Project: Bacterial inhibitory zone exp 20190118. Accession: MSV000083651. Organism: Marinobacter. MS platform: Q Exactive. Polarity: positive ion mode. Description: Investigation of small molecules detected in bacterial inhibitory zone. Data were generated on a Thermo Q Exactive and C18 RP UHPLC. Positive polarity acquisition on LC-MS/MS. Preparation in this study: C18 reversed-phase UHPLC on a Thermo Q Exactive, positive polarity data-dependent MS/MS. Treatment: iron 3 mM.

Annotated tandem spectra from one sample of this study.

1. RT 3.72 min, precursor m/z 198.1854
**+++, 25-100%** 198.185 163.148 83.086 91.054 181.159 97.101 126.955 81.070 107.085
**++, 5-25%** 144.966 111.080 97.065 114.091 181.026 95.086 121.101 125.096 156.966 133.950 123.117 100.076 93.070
Peaks explained: 181.159 C12H21O+, 163.148 C12H19+, 91.054 C7H7+, 83.086 C6H11+. Ion formula C12H24NO+; adduct and structure open. (p = 1.00)

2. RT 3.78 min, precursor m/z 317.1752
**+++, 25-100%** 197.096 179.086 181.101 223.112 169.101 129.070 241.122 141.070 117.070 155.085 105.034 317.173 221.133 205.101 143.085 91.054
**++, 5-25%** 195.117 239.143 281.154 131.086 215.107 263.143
Fragment formulas: 197.096 C14H13O+, 181.101 C14H13+. Ion formula C19H25O4+; adduct and structure open. (p = 1.00)

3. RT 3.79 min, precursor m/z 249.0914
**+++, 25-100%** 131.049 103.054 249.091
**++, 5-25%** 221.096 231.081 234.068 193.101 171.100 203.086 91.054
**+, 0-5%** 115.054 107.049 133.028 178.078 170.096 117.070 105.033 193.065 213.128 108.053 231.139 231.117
Ion formula C17H13O2+; adduct and structure open. (p = 1.00)

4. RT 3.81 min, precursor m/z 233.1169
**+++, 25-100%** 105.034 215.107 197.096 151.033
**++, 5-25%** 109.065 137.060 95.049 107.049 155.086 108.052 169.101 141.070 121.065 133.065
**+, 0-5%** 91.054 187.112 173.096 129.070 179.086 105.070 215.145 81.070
Not annotated.

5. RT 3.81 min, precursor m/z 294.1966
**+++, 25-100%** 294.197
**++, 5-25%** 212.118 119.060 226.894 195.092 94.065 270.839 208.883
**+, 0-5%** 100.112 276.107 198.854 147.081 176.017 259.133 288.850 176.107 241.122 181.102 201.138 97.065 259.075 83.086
C19H24N3+; most likely C19H23N3 as [M+H]+. No structure assigned. (p = 0.98)

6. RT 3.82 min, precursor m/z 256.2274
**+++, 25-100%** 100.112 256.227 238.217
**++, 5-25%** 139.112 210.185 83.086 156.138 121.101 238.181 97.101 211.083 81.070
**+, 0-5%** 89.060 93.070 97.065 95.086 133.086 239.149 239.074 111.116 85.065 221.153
Assigned ions: 238.217 C15H28NO+, 210.185 C13H24NO+, 139.112 C9H15O+, 100.112 C6H14N+. Ion formula C15H30NO2+; adduct and structure open. (p = 0.99)

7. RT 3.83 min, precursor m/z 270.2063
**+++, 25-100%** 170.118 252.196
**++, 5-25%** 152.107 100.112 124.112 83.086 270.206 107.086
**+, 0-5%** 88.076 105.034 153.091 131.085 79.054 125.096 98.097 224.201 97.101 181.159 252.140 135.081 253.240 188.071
Ion formula C15H28NO3+; adduct and structure open. (p = 1.00)

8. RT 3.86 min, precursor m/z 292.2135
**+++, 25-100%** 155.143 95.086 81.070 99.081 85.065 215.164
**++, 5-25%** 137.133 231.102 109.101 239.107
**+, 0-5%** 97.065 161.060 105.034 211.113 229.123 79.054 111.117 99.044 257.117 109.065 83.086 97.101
Fragment formulas: 155.143 C10H19O+, 95.086 C7H11+. C14H30NO5+; most likely C14H26O5 as [M+NH4]+. No structure assigned. (p = 0.90)

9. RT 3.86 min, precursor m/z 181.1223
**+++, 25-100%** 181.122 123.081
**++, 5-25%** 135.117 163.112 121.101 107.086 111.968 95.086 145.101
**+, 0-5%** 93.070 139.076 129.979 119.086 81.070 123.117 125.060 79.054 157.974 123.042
Main product ions: 163.112 C11H15O+, 135.117 C10H15+. Ion formula C11H17O2+; adduct and structure open. (p = 1.00)

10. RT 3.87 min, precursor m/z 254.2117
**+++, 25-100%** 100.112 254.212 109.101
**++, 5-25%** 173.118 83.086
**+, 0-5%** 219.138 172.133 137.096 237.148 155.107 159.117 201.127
Fragments: 109.101 C8H13+, 100.112 C6H14N+, 83.086 C6H11+. Ion formula C15H28NO2+; adduct and structure open. (p = 0.99)

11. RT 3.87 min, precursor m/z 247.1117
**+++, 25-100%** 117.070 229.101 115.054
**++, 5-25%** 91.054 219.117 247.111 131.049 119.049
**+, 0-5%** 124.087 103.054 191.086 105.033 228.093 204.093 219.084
Fragments: 229.101 C18H13+, 117.070 C9H9+, 115.054 C9H7+. Ion formula C18H15O+; adduct and structure open. (p = 1.00)

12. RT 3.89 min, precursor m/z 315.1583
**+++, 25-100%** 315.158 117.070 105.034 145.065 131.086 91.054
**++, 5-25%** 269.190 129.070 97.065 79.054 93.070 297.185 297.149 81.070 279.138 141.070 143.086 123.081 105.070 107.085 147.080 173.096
Fragment formulas: 117.070 C9H9+, 105.034 C7H5O+. Ion formula C19H23O4+; adduct and structure open. (p = 0.97)

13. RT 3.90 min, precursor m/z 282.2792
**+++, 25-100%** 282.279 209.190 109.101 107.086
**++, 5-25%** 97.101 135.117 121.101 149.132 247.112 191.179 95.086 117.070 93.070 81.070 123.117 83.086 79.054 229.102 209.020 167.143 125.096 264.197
Main product ions: 209.190 C14H25O+, 109.101 C8H13+, 107.086 C8H11+. Ion formula C18H36NO+; adduct and structure open. (p = 0.98)

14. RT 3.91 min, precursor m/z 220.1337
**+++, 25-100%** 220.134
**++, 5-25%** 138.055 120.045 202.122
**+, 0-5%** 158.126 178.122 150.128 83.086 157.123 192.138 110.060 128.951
Peaks explained: 202.122 C13H16NO+, 178.122 C11H16NO+, 138.055 C7H8NO2+, 120.045 C7H6NO+. C13H18NO2+; most likely C13H17NO2 as [M+H]+. No structure assigned. (p = 0.95)

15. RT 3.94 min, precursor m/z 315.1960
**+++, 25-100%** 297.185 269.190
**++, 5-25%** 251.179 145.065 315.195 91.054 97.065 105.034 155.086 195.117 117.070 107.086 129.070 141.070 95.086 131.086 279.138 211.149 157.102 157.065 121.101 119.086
Ion formula C20H27O3+; adduct and structure open. (p = 0.99)

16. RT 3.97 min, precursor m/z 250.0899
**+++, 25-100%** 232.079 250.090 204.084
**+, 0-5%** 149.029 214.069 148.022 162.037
Fragments: 232.079 C13H14NOS+, 204.084 C12H14NS+. C13H16NO2S+; most likely C13H15NO2S as [M+H]+. No structure assigned. Likely class: Benzothiazoles. (p = 0.99).
Chance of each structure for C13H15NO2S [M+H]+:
6-(1,3-benzothiazol-2-yl)hexanoic acid, O=C(O)CCCCCc1nc2ccccc2s1 (in silico), p=0.19
not listed, p=0.81

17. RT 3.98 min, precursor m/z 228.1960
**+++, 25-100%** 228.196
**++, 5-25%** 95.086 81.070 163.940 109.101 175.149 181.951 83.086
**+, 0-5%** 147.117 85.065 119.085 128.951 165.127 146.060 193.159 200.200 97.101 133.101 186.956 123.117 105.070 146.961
Peaks explained: 175.149 C13H19+, 109.101 C8H13+, 95.086 C7H11+, 81.070 C6H9+. Ion formula C13H26NO2+; adduct and structure open. (p = 0.99)

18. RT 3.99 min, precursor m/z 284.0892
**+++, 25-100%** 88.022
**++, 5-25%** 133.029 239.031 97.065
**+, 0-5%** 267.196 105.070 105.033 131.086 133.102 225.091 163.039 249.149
Unassigned.

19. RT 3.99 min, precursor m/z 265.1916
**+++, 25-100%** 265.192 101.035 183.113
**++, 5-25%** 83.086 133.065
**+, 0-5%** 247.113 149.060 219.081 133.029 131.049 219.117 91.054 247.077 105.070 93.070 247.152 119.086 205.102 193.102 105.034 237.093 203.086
Fragments: 183.113 C9H15N2O2+, 133.065 C9H9O+, 101.035 C3H5N2O2+, 83.086 C6H11+. Ion formula C15H25N2O2+; adduct and structure open. (p = 0.97)

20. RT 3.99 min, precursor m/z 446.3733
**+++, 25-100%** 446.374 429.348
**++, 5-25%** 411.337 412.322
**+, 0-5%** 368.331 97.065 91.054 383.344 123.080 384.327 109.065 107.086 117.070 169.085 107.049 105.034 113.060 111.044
Main product ions: 429.348 C27H45N2O2+, 411.337 C27H43N2O+, 368.331 C26H42N+, 97.065 C6H9O+. Ion formula C27H48N3O2+; adduct and structure open. (p = 0.99)

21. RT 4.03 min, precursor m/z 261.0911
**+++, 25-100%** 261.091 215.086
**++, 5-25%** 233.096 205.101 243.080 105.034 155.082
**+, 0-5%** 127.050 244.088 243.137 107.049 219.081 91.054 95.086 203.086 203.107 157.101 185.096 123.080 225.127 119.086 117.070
Fragment formulas: 233.096 C17H13O+, 215.086 C17H11+. Best ion formula, uncertain: C18H13O2+. (p = 0.63)

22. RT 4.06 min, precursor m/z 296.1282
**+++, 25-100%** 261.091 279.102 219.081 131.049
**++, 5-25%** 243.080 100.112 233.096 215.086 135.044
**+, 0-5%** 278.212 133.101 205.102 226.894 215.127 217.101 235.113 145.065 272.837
Fragment formulas: 279.102 C18H15O3+, 261.091 C18H13O2+, 219.081 C16H11O+. Ion formula C18H18NO3+; adduct and structure open. (p = 1.00)

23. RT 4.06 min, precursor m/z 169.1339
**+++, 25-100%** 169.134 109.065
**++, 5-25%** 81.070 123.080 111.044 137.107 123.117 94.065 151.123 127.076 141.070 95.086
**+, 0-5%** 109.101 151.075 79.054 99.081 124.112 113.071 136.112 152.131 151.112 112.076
Assigned ions: 137.107 C8H13N2+, 109.065 C7H9O+, 94.065 C6H8N+, 81.070 C6H9+. C9H17N2O+; most likely C9H16N2O as [M+H]+. No structure assigned. (p = 0.91)

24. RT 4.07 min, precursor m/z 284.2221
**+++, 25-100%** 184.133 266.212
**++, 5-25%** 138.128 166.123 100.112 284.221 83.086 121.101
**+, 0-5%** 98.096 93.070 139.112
Fragments: 266.212 C16H28NO2+, 184.133 C10H18NO2+. C16H30NO3+; most likely C16H29NO3 as [M+H]+. No structure assigned. Likely class: Fatty Acyls. (p = 0.97).
Chance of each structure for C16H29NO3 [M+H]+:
O=C(O)CCCCCCCCC(=O)NC1CCCCC1 (in silico), p=0.19
not listed, p=0.81

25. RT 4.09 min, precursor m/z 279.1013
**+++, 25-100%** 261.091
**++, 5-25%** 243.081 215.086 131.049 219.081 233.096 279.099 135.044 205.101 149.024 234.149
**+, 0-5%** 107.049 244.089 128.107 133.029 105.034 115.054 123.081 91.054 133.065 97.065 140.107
Main product ions: 261.091 C18H13O2+, 243.081 C18H11O+. Ion formula C18H15O3+; adduct and structure open. (p = 1.00) Co-elutes with 22, which gives this ion as a fragment: possibly formed in the source.
